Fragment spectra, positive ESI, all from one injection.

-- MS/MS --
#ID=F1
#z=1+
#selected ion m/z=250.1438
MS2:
84.0446 ... 2 [C4H6NO+]
95.0491 ... 1 [C6H7O+]
99.0442 ... 1 [C5H7O2+]
111.0439 ... 2 [C6H7O2+]
124.0760 ... 1 [C7H10NO+]
126.0551 ... 4 [C6H8NO2+]
138.0550 ... 1 [C7H8NO2+]
140.0706 ... 1 [C7H10NO2+]
158.0815 ... 1 [C7H12NO3+ loss of C7H8]
176.1069 ... 7 [C11H14NO+ loss of C3H6O2]
178.0863 ... 1 [C10H12NO2+ loss of C4H8O]
182.0813 ... 2 [C9H12NO3+ loss of C5H8]
186.0759 ... 1
186.0916 ... 1 [C12H12NO+ loss of C2H8O2]
190.0865 ... 1 [C11H12NO2+ loss of C3H8O]
190.1224 ... 2 [C12H16NO+ loss of C2H4O2]
192.1023 ... 1 [C11H14NO2+ loss of C3H6O]
200.0710 ... 1
204.1023 ... 2 [C12H14NO2+ loss of C2H6O]
204.1388 ... 1 [C13H18NO+ loss of CH2O2]
206.1176 ... 2 [C12H16NO2+ loss of C2H4O]
215.0912 ... 1
218.0824 ... 1
218.1018 ... 1
232.0959 ... 4
232.1335 ... 5 [C14H18NO2+ loss of H2O]
232.1707 ... 1
250.1441 ... 100 [precursor]
Composition C14H20NO3+; not identified further. Retention time: 1.8 min.

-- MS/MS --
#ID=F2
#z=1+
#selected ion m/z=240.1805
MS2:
81.0335 ... 2
85.0285 ... 2
87.0443 ... 1
89.0598 ... 50 [C4H9O2+]
95.0492 ... 1
97.0284 ... 2
99.0441 ... 3
107.0703 ... 4
111.0443 ... 2
113.0595 ... 2
127.0391 ... 2
129.0549 ... 2
133.0860 ... 31
141.0545 ... 1
151.0967 ... 5 [C6H15O4+ loss of C4H11NO]
159.0656 ... 3
173.0811 ... 2
177.1123 ... 7 [C8H17O4+ loss of C2H9NO]
180.0651 ... 1
180.1019 ... 1
180.1383 ... 3
194.0812 ... 2
194.1174 ... 1
195.1228 ... 100 [C8H19O5+ loss of C2H7N]
222.0762 ... 7
222.1125 ... 1
222.1479 ... 4
223.1077 ... 1
C10H26NO5+; most likely C10H22O5 as [M+NH4]+. No structure assigned. Retention time: 1.8 min.

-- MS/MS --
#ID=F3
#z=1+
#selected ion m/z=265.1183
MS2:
87.0442 ... 5 [C4H7O2+]
104.9682 ... 2
107.0857 ... 2 [C8H11+]
111.0444 ... 3 [C6H7O2+]
162.0916 ... 2 [C10H12NO+]
170.0813 ... 2 [C8H12NO3+ loss of C5H5NO]
173.0002 ... 5
173.1073 ... 3 [C11H13N2+ loss of C2H4O4]
174.1148 ... 3 [C11H14N2+•]
175.1233 ... 2 [C11H15N2+ loss of C2H2O4]
188.0926 ... 3 [C8H14NO4+ loss of C5H3N]
191.1186 ... 5 [C11H15N2O+ loss of C2H2O3]
201.1033 ... 2 [C12H13N2O+ loss of CH2O2 + H2O]
203.1182 ... 4 [C12H15N2O+ loss of CH2O3]
205.0974 ... 5 [C11H13N2O2+ loss of C2H4O2]
219.1143 ... 10
219.1496 ... 3
220.0974 ... 2 [C12H14NO3+ loss of CH3NO]
221.1283 ... 4 [C12H17N2O2+ loss of CO2]
229.0979 ... 3 [C13H13N2O2+ loss of 2 H2O]
233.0214 ... 5
237.1239 ... 4 [C12H17N2O3+ loss of CO]
247.0707 ... 3
247.1085 ... 22 [C13H15N2O3+ loss of H2O]
247.1456 ... 6
248.0925 ... 3 [C13H14NO4+ loss of NH3]
251.0313 ... 2
265.1199 ... 100 [precursor]
Composition C13H17N2O4+; not identified further. Retention time: 1.8 min.

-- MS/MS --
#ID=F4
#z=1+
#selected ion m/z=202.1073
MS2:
83.0494 ... 11 [C5H7O+]
84.0445 ... 22 [C4H6NO+]
86.0601 ... 13 [C4H8NO+]
97.0649 ... 9 [C6H9O+]
98.0601 ... 99 [C5H8NO+]
99.0440 ... 14 [C5H7O2+]
100.0759 ... 12 [C5H10NO+]
107.0855 ... 7 [C8H11+ loss of CH5NO4]
110.0602 ... 15 [C6H8NO+ loss of C3H8O3]
111.0443 ... 11 [C6H7O2+ loss of C3H9NO2]
112.0758 ... 19 [C6H10NO+ loss of C3H6O3]
124.0757 ... 17 [C7H10NO+ loss of C2H6O3]
125.0598 ... 28 [C7H9O2+ loss of C2H7NO2]
126.0551 ... 17 [C6H8NO2+ loss of C3H8O2]
128.0707 ... 13 [C6H10NO2+ loss of C3H6O2]
140.0706 ... 100 [C7H10NO2+ loss of C2H6O2]
142.0500 ... 8 [C6H8NO3+ loss of C3H8O]
142.0863 ... 43 [C7H12NO2+ loss of C2H4O2]
142.1227 ... 26
152.0708 ... 13 [C8H10NO2+ loss of CH6O2]
153.0547 ... 8 [C8H9O3+ loss of CH7NO]
160.0968 ... 7 [C7H14NO3+ loss of C2H2O]
166.0856 ... 9 [C9H12NO2+ loss of 2 H2O]
167.1068 ... 14
170.0813 ... 11 [C8H12NO3+ loss of CH4O]
184.0968 ... 28 [C9H14NO3+ loss of H2O]
184.1329 ... 6
202.1071 ... 44 [precursor]
Composition C9H16NO4+; not identified further. Retention time: 1.9 min.

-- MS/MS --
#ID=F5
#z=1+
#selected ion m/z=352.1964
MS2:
83.0493 ... 8 [C5H7O+]
85.0286 ... 13 [C4H5O2+]
85.0650 ... 10 [C5H9O+]
86.0602 ... 4 [C4H8NO+]
87.0443 ... 4
88.0758 ... 26 [C4H10NO+]
95.0492 ... 4
98.0601 ... 4 [C5H8NO+]
99.0441 ... 11 [C5H7O2+]
101.0597 ... 4
102.0549 ... 13 [C4H8NO2+]
110.0600 ... 4 [C6H8NO+]
111.0443 ... 6 [C6H7O2+]
112.0756 ... 8 [C6H10NO+]
115.0756 ... 6 [C6H11O2+]
132.1020 ... 23 [C6H14NO2+]
138.0549 ... 4
142.0863 ... 4
143.0705 ... 6 [C7H11O3+]
156.1024 ... 5 [C8H14NO2+]
169.0493 ... 4
174.1125 ... 81 [C8H16NO3+]
192.1231 ... 100 [C8H18NO4+]
307.1310 ... 4
317.1134 ... 4
334.0943 ... 4
334.1351 ... 10
335.1221 ... 14
C15H30NO8+; most likely C15H29NO8 as [M+H]+. No structure assigned. Likely class: Organooxygen compounds. Retention time: 1.9 min.

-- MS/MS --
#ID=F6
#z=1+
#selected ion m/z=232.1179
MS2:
80.0497 ... 31 [C5H6N+]
81.0700 ... 11 [C6H9+]
84.0446 ... 15 [C4H6NO+]
85.0286 ... 12 [C4H5O2+]
98.0602 ... 10 [C5H8NO+]
99.0440 ... 16 [C5H7O2+]
102.0550 ... 25 [C4H8NO2+]
108.0809 ... 20 [C7H10N+]
109.0649 ... 26 [C7H9O+]
110.0600 ... 9 [C6H8NO+]
111.0441 ... 9 [C6H7O2+]
113.0598 ... 9 [C6H9O2+]
116.0706 ... 8 [C5H10NO2+]
126.0551 ... 13 [C6H8NO2+]
126.0914 ... 28 [C7H12NO+]
127.0754 ... 27 [C7H11O2+]
136.0758 ... 32 [C8H10NO+ loss of C2H8O4]
137.0597 ... 7 [C8H9O2+ loss of C2H9NO3]
138.0550 ... 24 [C7H8NO2+ loss of C3H10O3]
140.0706 ... 10 [C7H10NO2+ loss of C3H8O3]
143.0705 ... 21 [C7H11O3+ loss of C3H7NO2]
154.0863 ... 83 [C8H12NO2+ loss of C2H6O3]
155.0704 ... 25 [C8H11O3+ loss of C2H7NO2]
170.0812 ... 13 [C8H12NO3+ loss of C2H6O2]
172.0969 ... 100 [C8H14NO3+ loss of C2H4O2]
190.1075 ... 22 [C8H16NO4+ loss of C2H2O]
196.0966 ... 13 [C10H14NO3+ loss of 2 H2O]
214.1075 ... 33 [C10H16NO4+ loss of H2O]
Composition C10H18NO5+; not identified further. Retention time: 1.9 min.

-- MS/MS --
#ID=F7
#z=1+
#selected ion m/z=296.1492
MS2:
85.0286 ... 2 [C4H5O2+]
88.0395 ... 14 [C3H6NO2+]
94.0651 ... 3 [C6H8N+]
97.0287 ... 3 [C5H5O2+]
124.0758 ... 4 [C7H10NO+]
127.0388 ... 2 [C6H7O3+]
132.0809 ... 2 [C9H10N+]
136.0618 ... 3
149.0963 ... 3 [C10H13O+]
151.0756 ... 3 [C9H11O2+]
160.0756 ... 2 [C10H10NO+]
178.0861 ... 6 [C10H12NO2+]
191.1062 ... 3 [C12H15O2+]
194.1174 ... 3 [C11H16NO2+]
218.1179 ... 2 [C13H16NO2+ loss of C2H6O3]
236.1281 ... 9 [C13H18NO3+ loss of C2H4O2]
238.1067 ... 7 [C12H16NO4+ loss of C3H6O]
250.1445 ... 2 [C14H20NO3+ loss of CH2O2]
251.1023 ... 2
252.1154 ... 2
254.1388 ... 2 [C13H20NO4+ loss of C2H2O]
265.0821 ... 2
278.1037 ... 4
278.1410 ... 5
278.1762 ... 4
279.0981 ... 2
279.1315 ... 3
296.1498 ... 100 [precursor]
Composition C15H22NO5+; not identified further. Retention time: 1.9 min.

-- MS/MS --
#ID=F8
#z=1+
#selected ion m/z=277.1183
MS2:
83.0493 ... 1 [C5H7O+]
95.0491 ... 1 [C6H7O+]
99.0442 ... 1 [C5H7O2+]
101.0599 ... 1 [C5H9O2+]
109.0649 ... 1 [C7H9O+]
125.0598 ... 1 [C7H9O2+]
127.0753 ... 1 [C7H11O2+]
136.0757 ... 1 [C8H10NO+]
154.0865 ... 2 [C8H12NO2+]
155.0704 ... 1 [C8H11O3+]
172.0973 ... 3 [C8H14NO3+]
176.0916 ... 1
190.1074 ... 1
213.1029 ... 7 [C13H13N2O+ loss of CH2O2 + H2O]
214.0864 ... 1 [C13H12NO2+ loss of CH5NO2]
214.1074 ... 2
215.1183 ... 3 [C13H15N2O+ loss of CH2O3]
231.1133 ... 13 [C13H15N2O2+ loss of CH2O2]
232.1170 ... 9
233.1284 ... 3 [C13H17N2O2+ loss of CO2]
241.0979 ... 1 [C14H13N2O2+ loss of 2 H2O]
242.0819 ... 1 [C14H12NO3+ loss of H2O + NH3]
249.1234 ... 2 [C13H17N2O3+ loss of CO]
259.1080 ... 11 [C14H15N2O3+ loss of H2O]
259.1433 ... 1
260.0914 ... 3 [C14H14NO4+ loss of NH3]
260.1259 ... 1
277.1189 ... 100 [precursor]
Composition C14H17N2O4+; not identified further. Retention time: 2.0 min.

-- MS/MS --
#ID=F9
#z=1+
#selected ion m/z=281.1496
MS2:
95.0493 ... 1
103.0389 ... 1
122.0713 ... 3
123.0791 ... 8
124.0758 ... 1
127.0390 ... 1
136.0756 ... 2 [C8H10NO+]
165.0770 ... 1
182.0816 ... 1
189.1025 ... 1
192.1019 ... 1
207.1131 ... 1 [C11H15N2O2+ loss of C3H6O2]
219.1146 ... 1
219.1492 ... 1 [C13H19N2O+ loss of CH2O3]
221.0925 ... 1
221.1308 ... 1
235.1103 ... 1
235.1463 ... 1
236.0921 ... 1
237.1225 ... 1 [C12H17N2O3+ loss of C2H4O]
245.0892 ... 1
245.1287 ... 24 [C14H17N2O2+ loss of 2 H2O]
249.0873 ... 1
263.1031 ... 4
263.1394 ... 22 [C14H19N2O3+ loss of H2O]
264.0874 ... 2
264.1213 ... 2
281.1505 ... 100 [precursor]
Composition C14H21N2O4+; not identified further. Retention time: 2.0 min.

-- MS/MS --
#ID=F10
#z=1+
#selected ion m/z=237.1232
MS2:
88.0392 ... 2 [C3H6NO2+]
97.0647 ... 2 [C6H9O+]
99.0441 ... 1 [C5H7O2+]
115.0754 ... 7 [C6H11O2+]
120.0810 ... 2 [C8H10N+]
147.0914 ... 3 [C9H11N2+ loss of C3H6O3]
158.0838 ... 1
163.0750 ... 1 [C10H11O2+ loss of C2H6N2O]
164.0703 ... 1 [C9H10NO2+ loss of C3H7NO]
174.0916 ... 1 [C11H12NO+ loss of CH5NO2]
175.0862 ... 2 [C10H11N2O+ loss of C2H6O2]
175.1223 ... 2 [C11H15N2+ loss of CH2O3]
176.1068 ... 2 [C11H14NO+ loss of CH3NO2]
177.0884 ... 2
177.1039 ... 2
178.0864 ... 2 [C10H12NO2+ loss of C2H5NO]
191.0816 ... 1 [C10H11N2O2+ loss of C2H6O]
191.1193 ... 3
192.1022 ... 1 [C11H14NO2+ loss of CH3NO]
193.0965 ... 2 [C10H13N2O2+ loss of C2H4O]
195.0769 ... 1 [C9H11N2O3+ loss of C3H6]
201.1031 ... 2 [C12H13N2O+ loss of 2 H2O]
205.0991 ... 2
219.0805 ... 6
219.1130 ... 29 [C12H15N2O2+ loss of H2O]
219.1491 ... 1
220.0966 ... 3 [C12H14NO3+ loss of NH3]
237.1239 ... 100 [precursor]
Composition C12H17N2O3+; not identified further. Retention time: 2.0 min.

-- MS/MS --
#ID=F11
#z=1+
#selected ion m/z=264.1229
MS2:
84.0444 ... 2 [C4H6NO+]
85.0285 ... 1
95.0492 ... 1
101.0597 ... 1
113.0593 ... 1
126.0550 ... 3 [C6H8NO2+]
128.0703 ... 1 [C6H10NO2+]
144.0655 ... 6 [C6H10NO3+]
150.1280 ... 2 [C10H16N+]
172.1118 ... 1
180.1379 ... 2 [C11H18NO+ loss of C3O3]
181.1465 ... 3
190.0862 ... 2 [C11H12NO2+ loss of C3H6O2]
196.0967 ... 12 [C10H14NO3+ loss of C4H4O]
200.1071 ... 3 [C13H14NO+ loss of CH2O2 + H2O]
202.1229 ... 1 [C13H16NO+ loss of CH2O3]
203.0940 ... 2
204.1014 ... 2 [C12H14NO2+ loss of C2H4O2]
214.1073 ... 2 [C10H16NO4+ loss of C4H2]
218.1174 ... 10 [C13H16NO2+ loss of CH2O2]
220.1321 ... 2
228.1021 ... 4 [C14H14NO2+ loss of 2 H2O]
236.1273 ... 4 [C13H18NO3+ loss of CO]
246.1121 ... 32 [C14H16NO3+ loss of H2O]
246.1494 ... 3
247.0351 ... 1
247.1017 ... 2
264.1238 ... 100 [precursor]
Composition C14H18NO4+; not identified further. Retention time: 2.0 min.

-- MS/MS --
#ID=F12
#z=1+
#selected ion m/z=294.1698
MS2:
83.0493 ... 1 [C5H7O+]
85.0284 ... 1 [C4H5O2+]
86.0966 ... 1 [C5H12N+]
97.0286 ... 1 [C5H5O2+]
97.0648 ... 1 [C6H9O+]
101.0597 ... 1 [C5H9O2+]
110.0599 ... 1 [C6H8NO+]
111.0438 ... 1 [C6H7O2+]
124.0757 ... 2 [C7H10NO+]
125.0596 ... 1 [C7H9O2+]
126.0553 ... 1 [C6H8NO2+]
136.0757 ... 1 [C8H10NO+]
138.0551 ... 1 [C7H8NO2+]
144.0657 ... 1 [C6H10NO3+]
145.0497 ... 1 [C6H9O4+]
156.1021 ... 1 [C8H14NO2+]
162.0909 ... 2 [C10H12NO+]
206.0815 ... 1 [C11H12NO3+ loss of C5H12O]
232.1331 ... 1 [C14H18NO2+ loss of C2H6O2]
234.1113 ... 2
234.1486 ... 4 [C14H20NO2+ loss of C2H4O2]
248.1295 ... 1
249.1235 ... 1
276.0872 ... 1
276.1283 ... 3
276.1624 ... 2
277.1187 ... 3
294.1707 ... 100 [precursor]
Composition C16H24NO4+; not identified further. Retention time: 2.0 min.

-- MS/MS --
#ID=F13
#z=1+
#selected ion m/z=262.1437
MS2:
97.0648 ... 1 [C6H9O+]
101.0600 ... 1 [C5H9O2+]
113.0597 ... 1 [C6H9O2+]
121.0648 ... 1 [C8H9O+]
125.0598 ... 1 [C7H9O2+]
126.0551 ... 1 [C6H8NO2+]
142.0502 ... 2 [C6H8NO3+]
153.0547 ... 2 [C8H9O3+]
158.0812 ... 2 [C7H12NO3+]
163.0751 ... 1 [C10H11O2+ loss of C5H9NO]
164.1440 ... 2 [C11H18N+ loss of C4H2O3]
167.0703 ... 6 [C9H11O3+ loss of C6H9N]
170.0814 ... 1 [C8H12NO3+ loss of C7H8]
172.1119 ... 1 [C12H14N+ loss of C3H6O3]
181.0863 ... 2 [C10H13O3+ loss of C5H7N]
188.0916 ... 2
191.0700 ... 1 [C11H11O3+ loss of C4H9N]
202.1232 ... 1 [C13H16NO+ loss of C2H4O2]
209.0811 ... 2
216.1393 ... 4 [C14H18NO+ loss of CH2O2]
220.1160 ... 2
226.1592 ... 2
227.0917 ... 3
230.1019 ... 1
244.0970 ... 1
244.1336 ... 3 [C15H18NO2+ loss of H2O]
245.0797 ... 1
262.1443 ... 100 [precursor]
Composition C15H20NO3+; not identified further. Retention time: 2.1 min.
Ranked candidates for C15H19NO3 [M+H]+: O=C1C=C2C(CCN3C(=O)CC4CCCCC243)CO1 0.10 | something else 0.90

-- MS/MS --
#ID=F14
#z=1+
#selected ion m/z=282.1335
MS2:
94.0652 ... 2 [C6H8N+]
105.0700 ... 3 [C8H9+]
107.0854 ... 3 [C8H11+]
115.0391 ... 3 [C5H7O3+]
132.0810 ... 3 [C9H10N+]
149.0962 ... 9 [C10H13O+]
151.0755 ... 9 [C9H11O2+]
160.0757 ... 4 [C10H10NO+]
176.1070 ... 3 [C11H14NO+]
178.0862 ... 17 [C10H12NO2+]
190.1224 ... 2 [C12H16NO+ loss of C2H4O4]
191.1066 ... 6 [C12H15O2+ loss of C2H5NO3]
194.1177 ... 12 [C11H16NO2+ loss of C3H4O3]
208.1334 ... 3 [C12H18NO2+ loss of C2H2O3]
218.1182 ... 3 [C13H16NO2+ loss of CH2O2 + H2O]
222.1116 ... 4
222.1472 ... 2
224.0920 ... 14 [C11H14NO4+ loss of C3H6O]
236.1283 ... 32 [C13H18NO3+ loss of CH2O2]
237.1246 ... 2
240.1227 ... 6 [C12H18NO4+ loss of C2H2O]
246.1318 ... 8
264.0828 ... 3
264.1229 ... 3 [C14H18NO4+ loss of H2O]
264.1412 ... 3
264.1606 ... 4
265.1181 ... 5
282.1343 ... 100 [precursor]
C14H20NO5+; most likely C14H19NO5 as [M+H]+. No structure assigned. Likely class: Carboxylic acids and derivatives. Retention time: 2.1 min.
Ranked candidates for C14H19NO5 [M+H]+: CC(=O)C=CC=C(C)C1CNC(C(=O)O)C1CC(=O)O (in silico) 0.22 | something else 0.78

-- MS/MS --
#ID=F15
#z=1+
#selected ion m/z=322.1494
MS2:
81.0336 ... 2
84.0445 ... 4 [C4H6NO+]
95.0490 ... 2
96.0443 ... 5 [C5H6NO+]
97.0284 ... 3
98.0599 ... 5 [C5H8NO+]
99.0440 ... 2
109.0284 ... 3
111.0442 ... 2
113.0596 ... 3
124.0757 ... 3
125.0598 ... 2
126.0550 ... 17 [C6H8NO2+]
135.0441 ... 3
137.0598 ... 2
138.0549 ... 100 [C7H8NO2+]
144.0655 ... 18 [C6H10NO3+]
168.0655 ... 20 [C8H10NO3+]
186.0761 ... 18 [C8H12NO4+]
195.0652 ... 3
227.0914 ... 6 [C11H15O5+ loss of C2H9NO3]
277.1184 ... 2
287.1137 ... 2
290.1236 ... 8 [C12H20NO7+ loss of CH4O]
304.1244 ... 3
304.1575 ... 3
304.1919 ... 2
305.1155 ... 3
C13H24NO8+; most likely C13H23NO8 as [M+H]+. No structure assigned. Likely class: Organooxygen compounds. Retention time: 2.1 min.
Ranked candidates for C13H23NO8 [M+H]+: COC(=O)C(C)OC1C(O)C(CO)OC(OC)C1NC(C)=O 0.30 | CC(=O)NC1C(OCCCCC(=O)O)OC(CO)C(O)C1O 0.03 | something else 0.67

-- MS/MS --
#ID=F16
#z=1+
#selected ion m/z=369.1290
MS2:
95.0492 ... 5 [C6H7O+]
110.0601 ... 4 [C6H8NO+]
175.0866 ... 5 [C10H11N2O+]
229.0977 ... 9 [C13H13N2O2+]
245.0911 ... 5
247.1091 ... 8
257.0932 ... 8 [C14H13N2O3+]
261.1241 ... 9 [C14H17N2O3+]
273.0874 ... 7 [C14H13N2O4+ loss of C2H8O4]
275.1032 ... 11 [C14H15N2O4+ loss of C2H6O4]
289.1183 ... 5 [C15H17N2O4+ loss of CH4O4]
291.0977 ... 17 [C14H15N2O5+ loss of C2H6O3]
305.1135 ... 11 [C15H17N2O5+ loss of CH2O2 + H2O]
306.0988 ... 5
306.1368 ... 4
307.1281 ... 12 [C15H19N2O5+ loss of CH2O3]
309.1092 ... 6 [C14H17N2O6+ loss of C2H4O2]
319.0921 ... 23 [C15H15N2O6+ loss of CH6O2]
323.1229 ... 9 [C15H19N2O6+ loss of CH2O2]
324.1492 ... 4
333.1070 ... 17
334.0951 ... 10
337.1031 ... 9 [C15H17N2O7+ loss of CH4O]
351.1184 ... 100 [C16H19N2O7+ loss of H2O]
351.1567 ... 11
352.0999 ... 12
352.1481 ... 8
369.1291 ... 100 [precursor]
Composition C16H21N2O8+; not identified further. Retention time: 2.1 min.

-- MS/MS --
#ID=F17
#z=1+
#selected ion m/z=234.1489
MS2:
83.0493 ... 1 [C5H7O+]
95.0489 ... 1 [C6H7O+]
97.0649 ... 1 [C6H9O+]
98.0601 ... 2 [C5H8NO+]
99.0442 ... 1 [C5H7O2+]
111.0441 ... 1 [C6H7O2+]
113.0598 ... 1 [C6H9O2+]
115.0390 ... 1
125.0597 ... 1 [C7H9O2+]
128.0706 ... 1 [C6H10NO2+]
140.0705 ... 2 [C7H10NO2+ loss of C7H10]
142.0500 ... 1
142.0861 ... 1 [C7H12NO2+ loss of C7H8]
152.0704 ... 1 [C8H10NO2+ loss of C6H10]
167.0701 ... 1
174.1275 ... 3 [C12H16N+ loss of C2H4O2]
181.0864 ... 1
184.0969 ... 1
188.1071 ... 14 [C12H14NO+ loss of C2H6O]
190.1225 ... 2 [C12H16NO+ loss of C2H4O]
199.0969 ... 2
202.1068 ... 1
202.1230 ... 3 [C13H16NO+ loss of CH4O]
206.1169 ... 2 [C12H16NO2+ loss of C2H4]
216.0481 ... 2
216.1017 ... 4
216.1401 ... 1
234.1490 ... 100 [precursor]
Composition C14H20NO2+; not identified further. Retention time: 2.2 min.

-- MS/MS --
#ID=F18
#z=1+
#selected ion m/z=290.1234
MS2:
83.0494 ... 6 [C5H7O+]
84.0445 ... 9 [C4H6NO+]
95.0492 ... 5 [C6H7O+]
96.0444 ... 7 [C5H6NO+]
98.0601 ... 11 [C5H8NO+]
99.0441 ... 6 [C5H7O2+]
111.0441 ... 7 [C6H7O2+]
126.0550 ... 19 [C6H8NO2+]
131.0859 ... 4 [C10H11+]
137.0604 ... 7 [C8H9O2+]
138.0551 ... 100 [C7H8NO2+]
140.1074 ... 9 [C8H14NO+]
144.0657 ... 21 [C6H10NO3+]
152.0706 ... 4 [C8H10NO2+]
155.0711 ... 4 [C8H11O3+]
162.0921 ... 4 [C10H12NO+]
168.0655 ... 14 [C8H10NO3+]
186.0765 ... 9 [C8H12NO4+]
209.0814 ... 5 [C11H13O4+ loss of CH7NO3]
237.0758 ... 6 [C12H13O5+ loss of 2 H2O + NH3]
237.1126 ... 13
244.1325 ... 8
246.1520 ... 5
255.0865 ... 10 [C12H15O6+ loss of H2O + NH3]
255.1221 ... 5
272.1302 ... 8
273.0727 ... 13
273.1283 ... 6
Composition C12H20NO7+; not identified further. Likely class: Organooxygen compounds. Retention time: 2.2 min.
Ranked candidates for C12H19NO7 [M+H]+: C=C(C)C(=O)OC1OC(CO)C(O)C(O)C1NC(C)=O 0.13 | CC(=O)N(C(=O)C1CC1)C1C(O)OC(CO)C(O)C1O (in silico) 0.04 | C=C(C)C(=O)OCC1OC(O)C(NC(C)=O)C(O)C1O 0.03 | something else 0.80

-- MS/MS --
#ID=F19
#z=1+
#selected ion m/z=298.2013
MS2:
80.0497 ... 7 [C5H6N+]
83.0857 ... 8 [C6H11+]
88.0395 ... 7 [C3H6NO2+]
95.0856 ... 8 [C7H11+]
103.0390 ... 5 [C4H7O3+]
111.0439 ... 4 [C6H7O2+]
121.1013 ... 4 [C9H13+]
126.0550 ... 35 [C6H8NO2+]
127.0393 ... 9 [C6H7O3+]
135.0652 ... 4 [C5H11O4+]
137.0961 ... 11 [C9H13O+]
164.1070 ... 24 [C10H14NO+]
168.1020 ... 33 [C9H14NO2+]
179.1187 ... 4
186.1126 ... 63 [C9H16NO3+]
193.1587 ... 5 [C13H21O+]
213.0755 ... 6
236.0916 ... 8
239.1390 ... 10
240.1604 ... 5 [C13H22NO3+ loss of C3H6O]
252.1210 ... 5
262.1050 ... 4
264.1234 ... 14
280.1207 ... 9
280.1560 ... 8
280.1910 ... 47 [C16H26NO3+ loss of H2O]
281.1131 ... 8
298.2018 ... 100 [precursor]
Composition C16H28NO4+; not identified further. Retention time: 2.2 min.

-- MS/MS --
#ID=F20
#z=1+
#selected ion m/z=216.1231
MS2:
81.0337 ... 4 [C5H5O+]
83.0493 ... 5 [C5H7O+]
84.0444 ... 4 [C4H6NO+]
85.0649 ... 5 [C5H9O+]
98.0601 ... 42 [C5H8NO+]
111.0441 ... 4 [C6H7O2+]
112.0757 ... 14 [C6H10NO+]
113.0597 ... 18 [C6H9O2+]
124.0394 ... 4
124.0758 ... 11 [C7H10NO+ loss of C3H8O3]
125.0598 ... 15 [C7H9O2+ loss of C3H9NO2]
129.0546 ... 5 [C6H9O3+ loss of C4H9NO]
130.0864 ... 4 [C6H12NO2+ loss of C4H6O2]
139.0754 ... 5 [C8H11O2+ loss of C2H7NO2]
140.0706 ... 33 [C7H10NO2+ loss of C3H8O2]
142.0863 ... 11 [C7H12NO2+ loss of C3H6O2]
152.0706 ... 13 [C8H10NO2+ loss of C2H8O2]
154.1228 ... 12 [C9H16NO+ loss of CH2O3]
156.0656 ... 4 [C7H10NO3+ loss of C3H8O]
156.1020 ... 20 [C8H14NO2+ loss of C2H4O2]
166.0864 ... 10 [C9H12NO2+ loss of CH6O2]
172.0970 ... 7 [C8H14NO3+ loss of C2H4O]
173.1074 ... 5
181.0859 ... 5 [C10H13O3+ loss of H2O + NH3]
184.0967 ... 10 [C9H14NO3+ loss of CH4O]
188.1102 ... 3
198.1124 ... 5 [C10H16NO3+ loss of H2O]
216.1224 ... 100 [precursor]
Composition C10H18NO4+; not identified further. Retention time: 2.3 min.

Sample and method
Mass spectrometer: Q Exactive
Study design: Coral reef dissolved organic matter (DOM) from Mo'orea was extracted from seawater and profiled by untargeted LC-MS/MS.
Method: Q Exactive LC-MS/MS, PPL extract
Run type: standard
Title: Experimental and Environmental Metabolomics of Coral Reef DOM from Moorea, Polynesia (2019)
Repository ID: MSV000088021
